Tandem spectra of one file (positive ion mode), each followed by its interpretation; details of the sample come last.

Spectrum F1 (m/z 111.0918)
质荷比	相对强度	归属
54.034	1	C3H4N+ (loss of C3H7N)
55.055	1	C4H7+ (loss of C2H4N2)
56.050	3	C3H6N+ (loss of C3H5N)
60.045	1
67.055	1	C5H7+ (loss of CH4N2)
68.050	2	C4H6N+ (loss of C2H5N)
69.045	1	C3H5N2+ (loss of C3H6)
69.070	1	C5H9+ (loss of CH2N2)
70.065	16	C4H8N+ (loss of C2H3N)
70.942	4
71.061	5	C3H7N2+ (loss of C3H4)
71.069	1
77.999	1
81.045	1	C4H5N2+ (loss of C2H6)
82.065	1	C5H8N+ (loss of CH3N)
83.061	2	C4H7N2+ (loss of C2H4)
84.081	1	C5H10N+ (loss of HCN)
87.004	9
87.994	1
88.004	2
88.952	2
89.002	1
94.029	1
94.065	2	C6H8N+ (loss of NH3)
95.060	1	C5H7N2+ (loss of CH4)
96.009	1
96.068	1
96.081	3
97.010	1
100.024	1
101.025	1
102.022	1
105.003	2
106.004	2
107.001	1
111.092	100	precursor
Annotation: Ion formula C6H11N2+; adduct and structure open. Confidence 0.99. RT = 0.1 min

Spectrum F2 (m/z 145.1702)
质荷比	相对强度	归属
58.066	5	C3H8N+ (loss of C5H13N)
72.081	13	C4H10N+ (loss of C4H11N)
84.960	13
99.044	5
100.076	6
100.112	100	C6H14N+ (loss of C2H7N)
101.116	10
103.956	6
121.966	22
122.019	37
123.965	9
128.144	5	C8H18N+ (loss of NH3)
145.170	4	precursor
Annotation: Likely formula C8H20N2 ([M+H]+, ion C8H21N2+). Confidence 0.93. RT = 0.1 min

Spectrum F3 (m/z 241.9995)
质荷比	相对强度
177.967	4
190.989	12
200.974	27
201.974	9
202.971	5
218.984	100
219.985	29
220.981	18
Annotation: Unassigned. RT = 0.2 min

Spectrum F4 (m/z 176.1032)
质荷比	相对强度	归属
55.055	6
58.066	7
70.065	61	C4H8N+ (loss of C2H6N2O3)
76.076	7
87.044	6
98.060	5
101.060	19
112.076	7
112.112	8
113.071	63	C5H9N2O+ (loss of CH5NO2)
114.055	13	C5H8NO2+ (loss of CH6N2O)
115.087	24	C5H11N2O+ (loss of CH3NO2)
116.071	16	C5H10NO2+ (loss of CH4N2O)
140.107	25
158.118	9
159.076	100	C6H11N2O3+ (loss of NH3)
160.080	8
176.103	4	precursor
Annotation: Formula C6H13N3O3, ion [M+H]+. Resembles Citrulline (NC(=O)NCCCC(N)C(=O)O) but not peak for peak; possibly an isomer. RT = 0.3 min

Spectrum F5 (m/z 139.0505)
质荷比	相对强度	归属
79.021	4
81.045	4
93.045	8	C5H5N2+ (loss of CH2O2)
95.060	15	C5H7N2+ (loss of CO2)
96.044	10
108.017	7
109.015	3
121.040	69	C6H5N2O+ (loss of H2O)
122.043	5
123.055	6
139.051	100	precursor
Annotation: [M+H]+ of C6H6N2O2. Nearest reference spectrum Urocanic acid, O=C(O)C=Cc1c[nH]cn1; the fit is partial, so an isomer is as likely. Compound class: Organoheterocyclic compounds / Azoles. RT = 0.3 min

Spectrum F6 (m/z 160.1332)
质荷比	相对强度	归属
55.055	10	C4H7+ (loss of C4H11NO2)
60.081	28	C3H10N+ (loss of C5H8O2)
70.065	4	C4H8N+ (loss of C4H10O2)
81.017	3
83.049	4	C5H7O+ (loss of C3H11NO)
98.060	4	C5H8NO+ (loss of C3H10O)
101.060	44	C5H9O2+ (loss of C3H9N)
102.055	3	C4H8NO2+ (loss of C4H10)
102.063	2
103.024	3
103.039	2
113.964	2
114.092	8	C6H12NO+ (loss of C2H6O)
116.053	2
116.071	4	C5H10NO2+ (loss of C3H8)
126.092	3	C7H12NO+ (loss of CH6O)
133.035	18
134.035	2
144.066	2
151.045	3
160.133	100	precursor
Annotation: Ion formula C8H18NO2+; adduct and structure open. Confidence 1.00. RT = 0.3 min

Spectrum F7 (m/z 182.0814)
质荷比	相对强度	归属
86.060	5
87.044	23
91.054	6	C7H7+ (loss of C2H5NO3)
96.044	26
113.964	23
119.049	21	C8H7O+ (loss of CH5NO2)
123.044	33	C7H7O2+ (loss of C2H5NO)
124.040	5
131.975	5
136.076	100	C8H10NO+ (loss of CH2O2)
137.079	10
140.035	6
141.959	5
147.044	19	C9H7O2+ (loss of H2O + NH3)
165.055	37	C9H9O3+ (loss of NH3)
182.082	78	precursor
Annotation: Formula C9H11NO3, ion [M+H]+. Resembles Tyrosine (NC(Cc1ccc(O)cc1)C(=O)O) but not peak for peak; possibly an isomer. RT = 0.3 min

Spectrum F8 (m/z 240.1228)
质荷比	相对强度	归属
55.055	4	C4H7+ (loss of C8H11NO4)
70.065	9	C4H8N+ (loss of C8H10O4)
72.081	3	C4H10N+ (loss of C8H8O4)
79.021	3
83.049	3	C5H7O+ (loss of C7H11NO3)
84.081	4	C5H10N+ (loss of C7H8O4)
84.960	4
85.028	4	C4H5O2+ (loss of C8H13NO2)
96.044	5	C5H6NO+ (loss of C7H12O3)
98.097	4	C6H12N+ (loss of C6H6O4)
101.060	6	C5H9O2+ (loss of C7H9NO2)
110.060	4	C6H8NO+ (loss of C6H10O3)
112.087	4
123.068	5	C7H9NO+•
139.087	5
141.018	3	C6H5O4+ (loss of C6H13N)
144.102	4	C7H14NO2+ (loss of C5H4O2)
150.055	16	C8H8NO2+ (loss of C4H10O2)
152.071	4	C8H10NO2+ (loss of C4H8O2)
159.029	4
162.974	5
164.071	20	C9H10NO2+ (loss of C3H8O2)
166.087	3	C9H12NO2+ (loss of C3H6O2)
176.071	3	C10H10NO2+ (loss of C2H8O2)
178.087	3	C10H12NO2+ (loss of C2H6O2)
180.984	7
181.097	6
194.082	31	C10H12NO3+ (loss of C2H6O)
195.085	4
196.097	8	C10H14NO3+ (loss of C2H4O)
213.124	3
222.077	5
222.112	6	C12H16NO3+ (loss of H2O)
223.107	7
224.092	7	C11H14NO4+ (loss of CH4)
240.123	100	precursor
Annotation: Ion formula C12H18NO4+; adduct and structure open. Confidence 0.98. RT = 0.3 min

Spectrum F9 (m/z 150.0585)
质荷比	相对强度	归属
56.050	88	C3H6N+ (loss of C2H6O2S)
61.011	27	C2H5S+ (loss of C3H7NO2)
74.060	8	C3H8NO+ (loss of C2H4OS)
87.026	10	C4H7S+ (loss of CH5NO2)
87.044	4
100.024	8
102.055	29	C4H8NO2+ (loss of CH4S)
104.053	100	C4H10NS+ (loss of CH2O2)
105.056	5
128.019	17
133.032	81	C5H9O2S+ (loss of NH3)
134.035	4
150.059	12	precursor
Annotation: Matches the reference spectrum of Methionine. Formula C5H11NO2S, ion [M+H]+, structure CSCCC(N)C(=O)O. RT = 0.3 min

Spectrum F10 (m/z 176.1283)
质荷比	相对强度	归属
55.055	15	C4H7+ (loss of C4H11NO3)
56.050	5	C3H6N+ (loss of C5H12O3)
58.066	18	C3H8N+ (loss of C5H10O3)
70.065	10	C4H8N+ (loss of C4H10O3)
72.081	19	C4H10N+ (loss of C4H8O3)
76.076	17	C3H10NO+ (loss of C5H8O2)
82.065	4	C5H8N+ (loss of C3H10O3)
83.049	6	C5H7O+ (loss of C3H11NO2)
84.044	71	C4H6NO+ (loss of C4H12O2)
85.028	3	C4H5O2+ (loss of C4H13NO)
85.048	3
88.039	6	C3H6NO2+ (loss of C5H12O)
101.060	39	C5H9O2+ (loss of C3H9NO)
102.055	6	C4H8NO2+ (loss of C4H10O)
112.112	21	C7H14N+ (loss of CH2O2 + H2O)
113.071	7
116.071	4	C5H10NO2+ (loss of C3H8O)
118.086	8	C5H12NO2+ (loss of C3H6O)
129.102	9
130.050	31
130.087	33	C6H12NO2+ (loss of C2H6O)
130.123	3	C7H16NO+ (loss of CH2O2)
131.034	4
134.045	7
140.107	59	C8H14NO+ (loss of 2 H2O)
141.111	6
158.081	5
158.118	19	C8H16NO2+ (loss of H2O)
159.076	12
176.128	100	precursor
Annotation: Likely formula C8H17NO3 ([M+H]+, ion C8H18NO3+). Confidence 0.99. RT = 0.3 min.
Possible structures for C8H17NO3 [M+H]+ (probability): 2-(1-hydroxypropan-2-ylamino)-3-methylbutanoic acid, CC(CO)NC(C(=O)O)C(C)C (11%); not listed (89%)

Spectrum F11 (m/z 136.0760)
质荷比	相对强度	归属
55.018	3	C3H3O+ (loss of C5H7N)
73.029	3
79.021	4
91.054	48	C7H7+ (loss of CH3NO)
92.058	3
110.060	5	C6H8NO+ (loss of C2H2)
118.065	2	C8H8N+ (loss of H2O)
119.049	31	C8H7O+ (loss of NH3)
120.053	3
136.076	100	precursor
Annotation: Ion formula C8H10NO+; adduct and structure open. May be an in-source fragment. Confidence 1.00. RT = 0.3 min

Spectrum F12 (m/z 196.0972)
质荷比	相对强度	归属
55.055	11	C4H7+ (loss of C6H7NO3)
59.050	2	C3H7O+ (loss of C7H7NO2)
83.049	5	C5H7O+ (loss of C5H7NO2)
87.044	6	C4H7O2+ (loss of C6H7NO)
90.055	2	C3H8NO2+ (loss of C7H6O)
96.044	45	C5H6NO+ (loss of C5H8O2)
97.048	3
101.060	25	C5H9O2+ (loss of C5H5NO)
107.049	3	C7H7O+ (loss of C3H7NO2)
108.044	2	C6H6NO+ (loss of C4H8O2)
110.060	8	C6H8NO+ (loss of C4H6O2)
111.044	4	C6H7O2+ (loss of C4H7NO)
124.040	3	C6H6NO2+ (loss of C4H8O)
133.076	2
150.092	4	C9H12NO+ (loss of CH2O2)
152.071	5	C8H10NO2+ (loss of C2H4O)
178.086	4	C10H12NO2+ (loss of H2O)
179.082	7
180.029	2
196.097	100	precursor
Annotation: Ion formula C10H14NO3+; adduct and structure open. Confidence 0.99. RT = 0.3 min.
Possible structures for C10H13NO3 [M+H]+ (probability): 5-(4-oxo-1-pyridinyl)pentanoic acid, O=C(O)CCCCn1ccc(=O)cc1 (14%); O=C([O-])CCCC[n+]1cccc(O)c1 (in silico) (3%); not listed (83%)
